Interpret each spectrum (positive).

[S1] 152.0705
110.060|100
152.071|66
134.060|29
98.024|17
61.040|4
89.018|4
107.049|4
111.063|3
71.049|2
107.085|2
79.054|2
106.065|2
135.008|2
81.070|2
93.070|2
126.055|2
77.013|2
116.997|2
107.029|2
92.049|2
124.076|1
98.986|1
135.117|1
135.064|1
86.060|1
Ion formula C8H10NO2+; adduct and structure open. (p = 1.00). Retention 102 s.
Annotated peaks: 98.024: C4H4NO2+ (loss of C4H6); 110.060: C6H8NO+ (loss of C2H2O); 134.060: C8H8NO+ (loss of H2O); 152.071: C8H10NO2+ precursor

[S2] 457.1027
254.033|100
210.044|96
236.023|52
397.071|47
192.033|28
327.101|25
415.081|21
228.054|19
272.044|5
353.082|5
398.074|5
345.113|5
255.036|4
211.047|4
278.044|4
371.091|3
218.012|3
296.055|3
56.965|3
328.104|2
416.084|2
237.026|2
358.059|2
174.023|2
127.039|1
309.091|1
No confident match or formula. Retention 78 s.

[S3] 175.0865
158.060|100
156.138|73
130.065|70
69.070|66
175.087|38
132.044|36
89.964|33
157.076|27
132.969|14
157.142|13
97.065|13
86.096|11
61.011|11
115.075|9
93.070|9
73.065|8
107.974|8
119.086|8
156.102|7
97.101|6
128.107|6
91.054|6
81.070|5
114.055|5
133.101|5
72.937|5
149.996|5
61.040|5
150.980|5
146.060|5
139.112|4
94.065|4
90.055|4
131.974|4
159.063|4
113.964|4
Ion formula C10H11N2O+; adduct and structure open. May be an in-source fragment. (p = 0.96). Retention 116 s.
Annotated peaks: 81.070: C6H9+ (loss of C4H2N2O); 91.054: C7H7+ (loss of C3H4N2O); 93.070: C7H9+ (loss of C3H2N2O); 94.065: C6H8N+ (loss of C4H3NO); 97.065: C6H9O+ (loss of C4H2N2); 119.086: C9H11+ (loss of CN2O); 130.065: C9H8N+ (loss of CH3NO); 132.044: C8H6NO+ (loss of C2H5N); 146.060: C9H8NO+ (loss of CH3N); 157.076: C10H9N2+ (loss of H2O); 158.060: C10H8NO+ (loss of NH3); 175.087: C10H11N2O+ precursor

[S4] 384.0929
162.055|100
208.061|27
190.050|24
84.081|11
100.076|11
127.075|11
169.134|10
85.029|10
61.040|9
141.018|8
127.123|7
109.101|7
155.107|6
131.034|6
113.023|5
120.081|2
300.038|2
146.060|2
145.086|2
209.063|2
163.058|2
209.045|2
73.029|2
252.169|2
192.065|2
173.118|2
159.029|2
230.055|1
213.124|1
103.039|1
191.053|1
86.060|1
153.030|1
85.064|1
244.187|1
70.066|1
C16H18NO10+; most likely C16H17NO10 as [M+H]+. No structure assigned. Class: Organooxygen compounds. (p = 0.95). Retention 68 s.
Annotated peaks: 84.081: C5H10N+; 85.029: C4H5O2+; 100.076: C5H10NO+; 109.101: C8H13+; 113.023: C5H5O3+; 127.075: C7H11O2+; 131.034: C5H7O4+; 141.018: C6H5O4+; 162.055: C9H8NO2+; 190.050: C10H8NO3+ (loss of C6H10O7); 208.061: C10H10NO4+ (loss of C6H8O6)

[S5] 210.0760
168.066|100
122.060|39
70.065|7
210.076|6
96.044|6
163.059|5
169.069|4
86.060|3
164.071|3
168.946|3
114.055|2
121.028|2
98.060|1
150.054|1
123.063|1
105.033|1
Ion formula C10H12NO4+; adduct and structure open. (p = 0.98). Retention 83 s.
Annotated peaks: 70.065: C4H8N+ (loss of C6H4O4); 96.044: C5H6NO+ (loss of C5H6O3); 122.060: C7H8NO+ (loss of C3H4O3); 168.066: C8H10NO3+ (loss of C2H2O); 210.076: C10H12NO4+ precursor

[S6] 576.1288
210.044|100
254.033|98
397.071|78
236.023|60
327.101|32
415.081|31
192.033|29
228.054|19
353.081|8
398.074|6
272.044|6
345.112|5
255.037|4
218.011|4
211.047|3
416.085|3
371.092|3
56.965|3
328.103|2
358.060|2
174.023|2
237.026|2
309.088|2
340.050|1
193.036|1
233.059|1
No annotation. Retention 78 s.

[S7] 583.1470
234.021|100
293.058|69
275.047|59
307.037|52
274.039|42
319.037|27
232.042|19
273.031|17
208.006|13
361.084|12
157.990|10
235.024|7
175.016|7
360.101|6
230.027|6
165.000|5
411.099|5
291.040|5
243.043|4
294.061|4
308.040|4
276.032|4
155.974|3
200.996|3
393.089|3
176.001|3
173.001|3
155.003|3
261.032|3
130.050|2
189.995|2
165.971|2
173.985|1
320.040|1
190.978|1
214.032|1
Unassigned. Retention 91 s.

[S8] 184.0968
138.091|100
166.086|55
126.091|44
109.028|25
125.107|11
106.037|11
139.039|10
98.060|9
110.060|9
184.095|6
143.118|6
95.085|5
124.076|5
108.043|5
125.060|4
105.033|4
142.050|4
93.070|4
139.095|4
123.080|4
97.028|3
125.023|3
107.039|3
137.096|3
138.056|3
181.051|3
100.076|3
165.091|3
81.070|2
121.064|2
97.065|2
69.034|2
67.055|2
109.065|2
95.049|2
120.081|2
Ion formula C9H14NO3+; adduct and structure open. (p = 1.00). Retention 83 s.
Annotated peaks: 95.085: C7H11+ (loss of C2H3NO3); 98.060: C5H8NO+ (loss of C4H6O2); 108.043: C6H6NO+ (loss of C3H8O2); 109.028: C6H5O2+ (loss of C3H9NO); 110.060: C6H8NO+ (loss of C3H6O2); 124.076: C7H10NO+ (loss of C2H4O2); 126.091: C7H12NO+ (loss of C2H2O2); 138.091: C8H12NO+ (loss of CH2O2); 139.039: C7H7O3+ (loss of C2H7N); 166.086: C9H12NO2+ (loss of H2O); 184.095: C9H14NO3+ precursor

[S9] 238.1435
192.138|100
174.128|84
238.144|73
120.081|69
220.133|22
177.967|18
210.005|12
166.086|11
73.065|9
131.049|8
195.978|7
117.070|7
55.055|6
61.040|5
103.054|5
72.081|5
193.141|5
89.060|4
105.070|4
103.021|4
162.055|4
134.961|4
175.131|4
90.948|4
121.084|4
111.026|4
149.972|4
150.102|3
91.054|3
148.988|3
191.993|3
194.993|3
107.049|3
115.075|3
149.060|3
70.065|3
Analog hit: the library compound | CC(O)CNC(Cc1ccccc1)C(=O)O | [M+H]+ | delta +14.0157 | +CH2. Likely C13H19NO3, observed as [M+H]+. The scaffold is a hypothesis. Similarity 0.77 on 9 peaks. Retention 66 s.
Annotated peaks: 91.054: C7H7+ (loss of C6H13NO3); 103.054: C8H7+ (loss of C5H13NO3); 105.070: C8H9+ (loss of C5H11NO3); 107.049: C7H7O+ (loss of C6H13NO2); 117.070: C9H9+ (loss of C4H11NO3); 120.081: C8H10N+ (loss of C5H10O3); 149.060: C9H9O2+ (loss of C4H11NO); 174.128: C12H16N+ (loss of CH2O2 + H2O); 192.138: C12H18NO+ (loss of CH2O2); 220.133: C13H18NO2+ (loss of H2O); 238.144: C13H20NO3+ precursor

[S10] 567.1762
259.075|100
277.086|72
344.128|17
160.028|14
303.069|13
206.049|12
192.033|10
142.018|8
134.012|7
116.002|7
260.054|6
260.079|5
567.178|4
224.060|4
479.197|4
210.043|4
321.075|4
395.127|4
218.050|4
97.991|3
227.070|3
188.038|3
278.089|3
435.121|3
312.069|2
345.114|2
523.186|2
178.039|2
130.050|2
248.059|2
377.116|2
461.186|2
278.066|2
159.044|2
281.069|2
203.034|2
Not annotated. Retention 90 s.

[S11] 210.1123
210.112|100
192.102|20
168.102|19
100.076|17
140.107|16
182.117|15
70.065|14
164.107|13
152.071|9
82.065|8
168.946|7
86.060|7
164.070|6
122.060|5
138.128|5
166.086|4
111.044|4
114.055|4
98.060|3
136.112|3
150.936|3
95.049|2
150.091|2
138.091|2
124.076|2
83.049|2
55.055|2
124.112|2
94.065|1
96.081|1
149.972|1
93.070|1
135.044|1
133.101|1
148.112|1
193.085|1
Ion formula C11H16NO3+; adduct and structure open. (p = 0.99). Retention 118 s.
Annotated peaks: 55.055: C4H7+ (loss of C7H9NO3); 70.065: C4H8N+ (loss of C7H8O3); 82.065: C5H8N+ (loss of C6H8O3); 83.049: C5H7O+ (loss of C6H9NO2); 86.060: C4H8NO+ (loss of C7H8O2); 93.070: C7H9+ (loss of C4H7NO3); 94.065: C6H8N+ (loss of C5H8O3); 95.049: C6H7O+ (loss of C5H9NO2); 96.081: C6H10N+ (loss of C5H6O3); 98.060: C5H8NO+ (loss of C6H8O2); 100.076: C5H10NO+ (loss of C6H6O2); 111.044: C6H7O2+ (loss of C5H9NO); 114.055: C5H8NO2+ (loss of C6H8O); 122.060: C7H8NO+ (loss of C4H8O2); 124.076: C7H10NO+ (loss of C4H6O2); 124.112: C8H14N+ (loss of C3H2O3); 133.101: C10H13+ (loss of CH3NO3); 135.044: C8H7O2+ (loss of C3H9NO); 136.112: C9H14N+ (loss of C2H2O3); 138.091: C8H12NO+ (loss of C3H4O2); 138.128: C9H16N+ (loss of C2O3); 140.107: C8H14NO+ (loss of C3H2O2); 148.112: C10H14N+ (loss of CH2O3); 150.091: C9H12NO+ (loss of C2H4O2); 152.071: C8H10NO2+ (loss of C3H6O); 164.070: C9H10NO2+ (loss of C2H6O); 164.107: C10H14NO+ (loss of CH2O2); 166.086: C9H12NO2+ (loss of C2H4O); 168.102: C9H14NO2+ (loss of C2H2O); 182.117: C10H16NO2+ (loss of CO); 192.102: C11H14NO2+ (loss of H2O); 193.085: C11H13O3+ (loss of NH3); 210.112: C11H16NO3+ precursor

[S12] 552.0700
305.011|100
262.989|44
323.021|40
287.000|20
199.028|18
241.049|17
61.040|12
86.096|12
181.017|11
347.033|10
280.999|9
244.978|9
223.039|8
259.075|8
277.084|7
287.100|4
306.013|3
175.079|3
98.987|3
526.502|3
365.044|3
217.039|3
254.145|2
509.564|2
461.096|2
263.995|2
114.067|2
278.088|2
No confident match or formula. Retention 110 s.

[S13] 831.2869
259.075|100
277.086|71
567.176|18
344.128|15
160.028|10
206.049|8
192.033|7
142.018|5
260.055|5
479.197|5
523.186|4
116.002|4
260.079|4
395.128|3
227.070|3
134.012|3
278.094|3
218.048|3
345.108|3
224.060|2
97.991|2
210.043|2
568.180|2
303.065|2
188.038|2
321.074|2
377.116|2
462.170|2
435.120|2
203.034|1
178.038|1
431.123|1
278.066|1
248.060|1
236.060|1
No annotation. Retention 91 s.

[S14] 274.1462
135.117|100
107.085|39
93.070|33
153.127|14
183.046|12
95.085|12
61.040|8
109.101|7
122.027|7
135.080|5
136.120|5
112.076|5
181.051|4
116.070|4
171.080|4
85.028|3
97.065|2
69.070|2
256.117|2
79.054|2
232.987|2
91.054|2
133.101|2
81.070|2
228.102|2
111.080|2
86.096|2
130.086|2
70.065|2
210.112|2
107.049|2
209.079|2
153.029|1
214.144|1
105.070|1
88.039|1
Ion formula C13H24NO3S+; adduct and structure open. (p = 0.99). Retention 112 s.
Annotated peaks: 93.070: C7H9+ (loss of C6H15NO3S); 95.085: C7H11+ (loss of C6H13NO3S); 107.085: C8H11+ (loss of C5H13NO3S); 109.101: C8H13+ (loss of C5H11NO3S); 112.076: C6H10NO+ (loss of C7H14O2S); 116.070: C5H10NO2+ (loss of C8H14OS); 122.027: C3H8NO2S+ (loss of C10H16O); 135.080: C9H11O+ (loss of C4H13NO2S); 135.117: C10H15+ (loss of C3H9NO3S); 153.127: C10H17O+ (loss of C3H7NO2S)

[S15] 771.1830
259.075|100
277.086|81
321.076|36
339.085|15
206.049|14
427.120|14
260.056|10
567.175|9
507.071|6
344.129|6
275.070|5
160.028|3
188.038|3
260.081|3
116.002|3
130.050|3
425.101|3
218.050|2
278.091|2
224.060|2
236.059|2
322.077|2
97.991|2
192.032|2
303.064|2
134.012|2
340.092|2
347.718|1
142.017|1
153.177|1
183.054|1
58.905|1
No confident match or formula. Retention 92 s.

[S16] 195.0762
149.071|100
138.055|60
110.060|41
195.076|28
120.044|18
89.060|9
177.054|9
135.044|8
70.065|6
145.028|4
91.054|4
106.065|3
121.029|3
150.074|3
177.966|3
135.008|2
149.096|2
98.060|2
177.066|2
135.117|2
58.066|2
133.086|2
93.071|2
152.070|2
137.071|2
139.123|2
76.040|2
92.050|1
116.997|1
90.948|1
C9H11N2O3+; most likely C9H10N2O3 as [M+H]+. No structure assigned. Class: Carboxylic acids and derivatives. (p = 0.99). Retention 103 s.
Annotated peaks: 70.065: C4H8N+ (loss of C5H3NO3); 110.060: C6H8NO+ (loss of C3H3NO2); 120.044: C7H6NO+ (loss of C2H5NO2); 135.044: C8H7O2+ (loss of CH4N2O); 138.055: C7H8NO2+ (loss of C2H3NO); 149.071: C8H9N2O+ (loss of CH2O2); 195.076: C9H11N2O3+ precursor

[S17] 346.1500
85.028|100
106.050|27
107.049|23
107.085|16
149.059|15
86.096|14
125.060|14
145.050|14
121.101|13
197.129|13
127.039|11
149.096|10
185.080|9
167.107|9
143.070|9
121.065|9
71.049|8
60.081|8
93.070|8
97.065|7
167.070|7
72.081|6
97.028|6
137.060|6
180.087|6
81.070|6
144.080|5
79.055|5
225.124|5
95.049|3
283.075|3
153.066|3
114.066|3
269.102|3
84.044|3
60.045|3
Ion formula C15H24NO8+; adduct and structure open. (p = 0.98). Retention 71 s.
Annotated peaks: 71.049: C4H7O+; 79.055: C6H7+; 81.070: C6H9+; 85.028: C4H5O2+; 93.070: C7H9+; 97.028: C5H5O2+; 97.065: C6H9O+; 107.049: C7H7O+; 107.085: C8H11+; 121.065: C8H9O+; 121.101: C9H13+; 125.060: C7H9O2+; 127.039: C6H7O3+; 137.060: C8H9O2+; 143.070: C7H11O3+; 145.050: C6H9O4+; 149.059: C9H9O2+ (loss of C6H15NO6); 149.096: C10H13O+ (loss of C5H11NO7); 167.070: C9H11O3+ (loss of C6H13NO5); 167.107: C10H15O2+ (loss of C5H9NO6); 180.087: C6H14NO5+ (loss of C9H10O3); 185.080: C9H13O4+ (loss of C6H11NO4)

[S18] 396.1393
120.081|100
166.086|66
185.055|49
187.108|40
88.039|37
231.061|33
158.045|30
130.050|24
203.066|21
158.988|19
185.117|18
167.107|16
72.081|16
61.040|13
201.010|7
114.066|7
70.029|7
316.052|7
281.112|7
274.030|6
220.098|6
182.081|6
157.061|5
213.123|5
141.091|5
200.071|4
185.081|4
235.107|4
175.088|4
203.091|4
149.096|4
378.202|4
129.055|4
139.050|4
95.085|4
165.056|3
C17H22N3O8+; most likely C17H21N3O8 as [M+H]+. No structure assigned. (p = 0.98). Retention 70 s.
Structure candidates for C17H21N3O8 [M+H]+, most likely first: Asp-Asp-Phe, NC(CC(=O)O)C(=O)NC(CC(=O)O)C(=O)NC(Cc1ccccc1)C(=O)O: 0.49; something else: 0.51
Annotated peaks: 70.029: C3H4NO+; 72.081: C4H10N+; 88.039: C3H6NO2+; 114.066: C4H8N3O+; 120.081: C8H10N+; 130.050: C5H8NO3+; 141.091: C8H13O2+; 157.061: C6H9N2O3+; 158.045: C6H8NO4+; 166.086: C9H12NO2+; 167.107: C10H15O2+; 182.081: C9H12NO3+; 185.055: C7H9N2O4+; 185.081: C9H13O4+; 185.117: C10H17O3+; 187.108: C8H15N2O3+; 200.071: C12H10NO2+ (loss of C5H12N2O6); 203.066: C7H11N2O5+ (loss of C10H11NO3); 213.123: C10H17N2O3+ (loss of C7H5NO5); 220.098: C12H14NO3+ (loss of C5H8N2O5); 231.061: C8H11N2O6+ (loss of C9H11NO2); 235.107: C12H15N2O3+ (loss of C5H7NO5); 274.030: C8H8N3O8+ (loss of C9H14); 281.112: C13H17N2O5+ (loss of C4H5NO3)

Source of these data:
Source: Homo sapiens
MS platform: Q Exactive
Preparation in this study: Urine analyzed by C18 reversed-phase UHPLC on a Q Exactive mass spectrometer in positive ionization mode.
Clinical group: healthy
Method: C18 RP-UHPLC positive mode, Q Exactive
Material: urine
Title: SEED Grants - - Urine
Keywords: GNPS, Urine, SEED Grants, Metabolomics
